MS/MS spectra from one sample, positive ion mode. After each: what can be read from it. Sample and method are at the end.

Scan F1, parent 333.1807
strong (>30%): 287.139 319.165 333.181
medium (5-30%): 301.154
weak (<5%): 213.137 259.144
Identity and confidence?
Ion C18H25N2O4+, likely [M+H]+ of C18H24N2O4; structure open. Confidence 0.90. RT 3.0 min.
Peak assignments: 333.181 precursor; 319.165 C17H23N2O4+ (CH2 lost); 301.154 C17H21N2O3+ (CH4O lost); 287.139 C16H19N2O3+ (C2H6O lost); 259.144 C15H19N2O2+ (C3H6O2 lost)

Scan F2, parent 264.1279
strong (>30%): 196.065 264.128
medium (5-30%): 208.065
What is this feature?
Ion C12H18N5S+, likely [M+H]+ of C12H17N5S; structure open. Likely class: Imidazopyrimidines. Confidence 0.98. RT 3.1 min.
Peak assignments: 264.128 precursor; 208.065 C8H10N5S+ (C4H8 lost); 196.065 C7H10N5S+ (C5H8 lost)
Structure candidates for C12H17N5S [M+H]+, most likely first: CSc1nc(NCC=C(C)C)c2ncn(C)c2n1 (50%); CSc1nc(NCC=C(C)C)c2c(ncn2C)n1 (9%); CSc1nc(NCC=C(C)C)c2n[nH]c(C)c2n1 (3%); not listed (38%)

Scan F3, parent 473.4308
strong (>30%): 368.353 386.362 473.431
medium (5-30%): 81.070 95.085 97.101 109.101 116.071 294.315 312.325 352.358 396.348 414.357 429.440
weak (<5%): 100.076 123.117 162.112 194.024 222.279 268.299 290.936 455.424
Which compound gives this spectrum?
Best ion formula, uncertain: C27H57N2O4+. Confidence 0.63. RT 4.7 min.
Peak assignments: 473.431 precursor; 429.440 C26H57N2O2+ (CO2 lost); 414.357 C24H48NO4+ (C3H9N lost); 396.348 C24H46NO3+ (C3H11NO lost); 386.362 C23H48NO3+ (C4H9NO lost); 368.353 C23H46NO2+; 352.358 C23H46NO+; 312.325 C20H42NO+; 294.315 C20H40N+; 268.299 C18H38N+; 162.112 C7H16NO3+; 123.117 C9H15+; 116.071 C5H10NO2+; 109.101 C8H13+; 100.076 C5H10NO+; 97.101 C7H13+; 95.085 C7H11+; 81.070 C6H9+

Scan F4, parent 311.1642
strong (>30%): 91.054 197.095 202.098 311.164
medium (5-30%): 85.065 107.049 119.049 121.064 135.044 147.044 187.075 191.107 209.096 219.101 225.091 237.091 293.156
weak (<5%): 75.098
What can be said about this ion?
Composition C20H23O3+; not identified further. Confidence 0.99. RT 5.1 min.
Peak assignments: 311.164 precursor; 237.091 C16H13O2+ (C4H10O lost); 225.091 C15H13O2+ (C5H10O lost); 219.101 C13H15O3+ (C7H8 lost); 209.096 C15H13O+; 202.098 C13H14O2+•; 197.095 C14H13O+; 191.107 C12H15O2+; 187.075 C12H11O2+; 147.044 C9H7O2+; 135.044 C8H7O2+; 121.064 C8H9O+; 119.049 C8H7O+; 107.049 C7H7O+; 91.054 C7H7+; 85.065 C5H9O+

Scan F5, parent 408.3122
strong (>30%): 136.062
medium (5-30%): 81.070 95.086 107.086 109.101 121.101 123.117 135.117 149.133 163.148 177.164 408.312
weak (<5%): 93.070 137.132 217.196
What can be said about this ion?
Ion C25H38N5+, likely [M+H]+ of C25H37N5; structure open. Confidence 0.87. RT 4.7 min.
Peak assignments: 408.312 precursor; 217.196 C16H25+; 177.164 C13H21+; 163.148 C12H19+; 149.133 C11H17+; 137.132 C10H17+; 136.062 C5H6N5+; 135.117 C10H15+; 123.117 C9H15+; 121.101 C9H13+; 109.101 C8H13+; 107.086 C8H11+; 95.086 C7H11+; 93.070 C7H9+; 81.070 C6H9+
Structure candidates for C25H37N5 [M+H]+, most likely first: C=C1CCC2C(C)(C)CCCC2(C)C1CCC(C)=CCn1cnc2ncnc(N)c21 (in silico) (7%); CC(C)=CCCC(C)=CCCC(C)=CCCC(C)=CCn1cnc2ncnc(N)c21 (5%); CC(=CCn1cnc2ncnc(N)c21)CCC1(C)C(C)CCC2(C)C(C)=CCCC21 (in silico) (4%); CC(=CCn1cnc2ncnc(N)c21)CCC1(C)C2=CCCC(C)(C)C2CCC1C (in silico) (3%); not listed (81%)

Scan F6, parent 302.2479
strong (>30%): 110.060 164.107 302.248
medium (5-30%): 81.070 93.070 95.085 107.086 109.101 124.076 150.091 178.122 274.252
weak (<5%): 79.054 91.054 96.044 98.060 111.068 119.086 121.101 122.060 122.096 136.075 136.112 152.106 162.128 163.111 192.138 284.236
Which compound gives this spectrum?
Composition C20H32NO+; not identified further. Confidence 1.00. RT 5.3 min.
Peak assignments: 302.248 precursor; 284.236 C20H30N+ (H2O lost); 274.252 C19H32N+ (CO lost); 192.138 C12H18NO+; 178.122 C11H16NO+; 164.107 C10H14NO+; 163.111 C11H15O+; 162.128 C11H16N+; 152.106 C9H14NO+; 150.091 C9H12NO+; 136.112 C9H14N+; 136.075 C8H10NO+; 124.076 C7H10NO+; 122.096 C8H12N+; 122.060 C7H8NO+; 121.101 C9H13+; 119.086 C9H11+; 110.060 C6H8NO+; 109.101 C8H13+; 107.086 C8H11+; 98.060 C5H8NO+; 96.044 C5H6NO+; 95.085 C7H11+; 93.070 C7H9+; 91.054 C7H7+; 81.070 C6H9+; 79.054 C6H7+

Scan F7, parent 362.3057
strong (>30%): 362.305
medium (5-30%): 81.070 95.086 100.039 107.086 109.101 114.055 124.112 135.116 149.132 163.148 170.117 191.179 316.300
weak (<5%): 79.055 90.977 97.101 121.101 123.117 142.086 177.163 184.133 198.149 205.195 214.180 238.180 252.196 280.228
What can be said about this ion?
Composition C23H40NO2+; not identified further. Confidence 0.99. RT 4.8 min.
Peak assignments: 362.305 precursor; 316.300 C22H38N+ (CH2O2 lost); 280.228 C17H30NO2+ (C6H10 lost); 252.196 C15H26NO2+; 238.180 C14H24NO2+; 214.180 C12H24NO2+; 205.195 C15H25+; 198.149 C11H20NO2+; 191.179 C14H23+; 184.133 C10H18NO2+; 177.163 C13H21+; 170.117 C9H16NO2+; 163.148 C12H19+; 149.132 C11H17+; 142.086 C7H12NO2+; 135.116 C10H15+; 124.112 C8H14N+; 123.117 C9H15+; 121.101 C9H13+; 114.055 C5H8NO2+; 109.101 C8H13+; 107.086 C8H11+; 100.039 C4H6NO2+; 97.101 C7H13+; 95.086 C7H11+; 81.070 C6H9+; 79.055 C6H7+

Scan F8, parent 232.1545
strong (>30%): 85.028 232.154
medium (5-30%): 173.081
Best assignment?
Level 3: CAR 4:0 | C11H21NO4 | [M+H]+. RT 0.7 min.
Peak assignments: 232.154 precursor; 173.081 C8H13O4+ (C3H9N lost); 85.028 C4H5O2+

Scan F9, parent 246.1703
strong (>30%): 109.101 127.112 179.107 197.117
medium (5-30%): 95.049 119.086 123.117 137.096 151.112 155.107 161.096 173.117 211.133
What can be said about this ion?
Composition C12H24NO4+; not identified further. Likely class: Keto acids and derivatives. Confidence 1.00. RT 3.4 min.
Peak assignments: 211.133 C12H19O3+ (H2O + NH3 lost); 197.117 C11H17O3+ (CH7NO lost); 179.107 C11H15O2+ (CH9NO2 lost); 173.117 C9H17O3+ (C3H7NO lost); 161.096 C11H13O+ (CH11NO3 lost); 155.107 C9H15O2+ (C3H9NO2 lost); 151.112 C10H15O+ (C2H9NO3 lost); 137.096 C9H13O+; 127.112 C8H15O+; 123.117 C9H15+; 119.086 C9H11+; 109.101 C8H13+; 95.049 C6H7O+

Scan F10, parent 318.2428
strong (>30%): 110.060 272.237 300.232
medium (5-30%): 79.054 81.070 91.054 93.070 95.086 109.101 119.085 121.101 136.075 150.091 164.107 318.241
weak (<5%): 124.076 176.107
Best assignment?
Ion C20H32NO2+, likely [M+H]+ of C20H31NO2; structure open. Confidence 0.87. RT 5.0 min.
Peak assignments: 318.241 precursor; 300.232 C20H30NO+ (H2O lost); 272.237 C19H30N+ (CH2O2 lost); 176.107 C11H14NO+; 164.107 C10H14NO+; 150.091 C9H12NO+; 136.075 C8H10NO+; 124.076 C7H10NO+; 121.101 C9H13+; 119.085 C9H11+; 110.060 C6H8NO+; 109.101 C8H13+; 95.086 C7H11+; 93.070 C7H9+; 91.054 C7H7+; 81.070 C6H9+; 79.054 C6H7+

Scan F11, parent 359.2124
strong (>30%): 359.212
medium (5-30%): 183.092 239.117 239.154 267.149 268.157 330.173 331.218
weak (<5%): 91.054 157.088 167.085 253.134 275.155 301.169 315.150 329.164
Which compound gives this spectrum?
Ion C24H27N2O+, likely [M+H]+ of C24H26N2O; structure open. Confidence 0.91. RT 5.5 min.
Peak assignments: 359.212 precursor; 331.218 C23H27N2+ (CO lost); 330.173 C22H22N2O+•; 329.164 C22H21N2O+ (C2H6 lost); 315.150 C21H19N2O+ (C3H8 lost); 301.169 C21H21N2+ (C3H6O lost); 275.155 C19H19N2+ (C5H8O lost); 268.157 C17H20N2O+•; 267.149 C17H19N2O+ (C7H8 lost); 253.134 C16H17N2O+; 239.154 C16H19N2+; 239.117 C15H15N2O+; 183.092 C12H11N2+; 167.085 C13H11+; 91.054 C7H7+

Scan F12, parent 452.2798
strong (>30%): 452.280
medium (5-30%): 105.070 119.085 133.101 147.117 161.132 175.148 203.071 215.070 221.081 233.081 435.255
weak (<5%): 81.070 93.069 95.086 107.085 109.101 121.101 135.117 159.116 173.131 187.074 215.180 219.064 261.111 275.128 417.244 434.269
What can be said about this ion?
Composition C28H38NO4+; not identified further. Confidence 0.99. RT 3.6 min.
Peak assignments: 452.280 precursor; 435.255 C28H35O4+ (NH3 lost); 434.269 C28H36NO3+ (H2O lost); 417.244 C28H33O3+ (H2O + NH3 lost); 275.128 C16H19O4+; 261.111 C15H17O4+; 233.081 C13H13O4+; 221.081 C12H13O4+; 219.064 C12H11O4+; 215.180 C16H23+; 215.070 C13H11O3+; 203.071 C12H11O3+; 187.074 C12H11O2+; 175.148 C13H19+; 161.132 C12H17+; 159.116 C12H15+; 147.117 C11H15+; 135.117 C10H15+; 133.101 C10H13+; 121.101 C9H13+; 119.085 C9H11+; 109.101 C8H13+; 107.085 C8H11+; 105.070 C8H9+; 95.086 C7H11+; 93.069 C7H9+; 81.070 C6H9+

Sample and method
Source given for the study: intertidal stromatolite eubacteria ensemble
Mass spectrometer: Q Exactive
Study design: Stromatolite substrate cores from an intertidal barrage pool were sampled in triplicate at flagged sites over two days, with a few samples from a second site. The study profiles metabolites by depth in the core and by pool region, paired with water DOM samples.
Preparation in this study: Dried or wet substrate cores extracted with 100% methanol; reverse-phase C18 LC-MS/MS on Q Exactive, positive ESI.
Extract: methanol (100%)
Time: day 1
Core depth: middle
Material: stromatolite substrate core
Method: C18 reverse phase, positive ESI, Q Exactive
Setting: Lower of pool
Project: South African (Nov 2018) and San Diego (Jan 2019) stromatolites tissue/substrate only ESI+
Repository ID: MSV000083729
